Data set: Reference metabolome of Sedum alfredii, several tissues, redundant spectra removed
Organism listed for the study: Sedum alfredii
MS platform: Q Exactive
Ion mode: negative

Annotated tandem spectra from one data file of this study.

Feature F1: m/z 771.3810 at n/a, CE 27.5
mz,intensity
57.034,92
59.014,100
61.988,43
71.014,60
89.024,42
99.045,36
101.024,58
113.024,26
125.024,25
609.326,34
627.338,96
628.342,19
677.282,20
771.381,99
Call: Composition C38H59O16-; not identified further. Estimated probability 0.92.
Fragment ions: 57.034: C3H5O-; 59.014: C2H3O2-; 71.014: C3H3O2-; 89.024: C3H5O3-; 99.045: C5H7O2-; 101.024: C4H5O3-; 113.024: C5H5O3-; 125.024: C6H5O3-; 771.381: C38H59O16- precursor

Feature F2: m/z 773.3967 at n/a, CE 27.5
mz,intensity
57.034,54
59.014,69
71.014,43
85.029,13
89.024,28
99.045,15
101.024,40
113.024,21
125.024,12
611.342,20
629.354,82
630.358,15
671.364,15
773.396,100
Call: Likely formula C38H62O16 ([M-H]-, ion C38H61O16-). Estimated probability 0.93.
Fragment ions: 57.034: C3H5O-; 59.014: C2H3O2-; 71.014: C3H3O2-; 85.029: C4H5O2-; 89.024: C3H5O3-; 99.045: C5H7O2-; 101.024: C4H5O3-; 113.024: C5H5O3-; 125.024: C6H5O3-; 629.354: C32H53O12-; 773.396: C38H61O16- precursor

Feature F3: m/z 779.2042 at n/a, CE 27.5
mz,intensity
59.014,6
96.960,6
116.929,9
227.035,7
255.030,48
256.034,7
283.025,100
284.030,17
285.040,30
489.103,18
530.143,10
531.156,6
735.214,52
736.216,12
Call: Likely formula C35H40O20 ([M-H]-, ion C35H39O20-). Class: Flavonoids. Estimated probability 0.96.
Fragment ions: 59.014: C2H3O2-; 227.035: C13H7O4-; 735.214: C34H39O18-

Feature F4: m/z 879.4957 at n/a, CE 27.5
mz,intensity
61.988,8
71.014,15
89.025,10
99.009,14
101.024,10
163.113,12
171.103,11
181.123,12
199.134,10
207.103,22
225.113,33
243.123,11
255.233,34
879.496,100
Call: Composition C43H75O18-; not identified further. Estimated probability 0.93.
Fragment ions: 71.014: C3H3O2-; 89.025: C3H5O3-; 99.009: C4H3O3-; 101.024: C4H5O3-; 163.113: C11H15O-; 171.103: C9H15O3-; 199.134: C11H19O3-; 207.103: C12H15O3-; 255.233: C16H31O2-; 879.496: C43H75O18- precursor

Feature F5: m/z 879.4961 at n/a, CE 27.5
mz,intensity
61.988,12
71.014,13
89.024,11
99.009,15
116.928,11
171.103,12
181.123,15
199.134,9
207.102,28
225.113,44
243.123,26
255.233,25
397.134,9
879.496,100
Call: Composition C43H75O18-; not identified further. Estimated probability 0.93.
Fragment ions: 71.014: C3H3O2-; 89.024: C3H5O3-; 99.009: C4H3O3-; 171.103: C9H15O3-; 181.123: C11H17O2-; 199.134: C11H19O3-; 225.113: C12H17O4-; 255.233: C16H31O2-; 879.496: C43H75O18- precursor
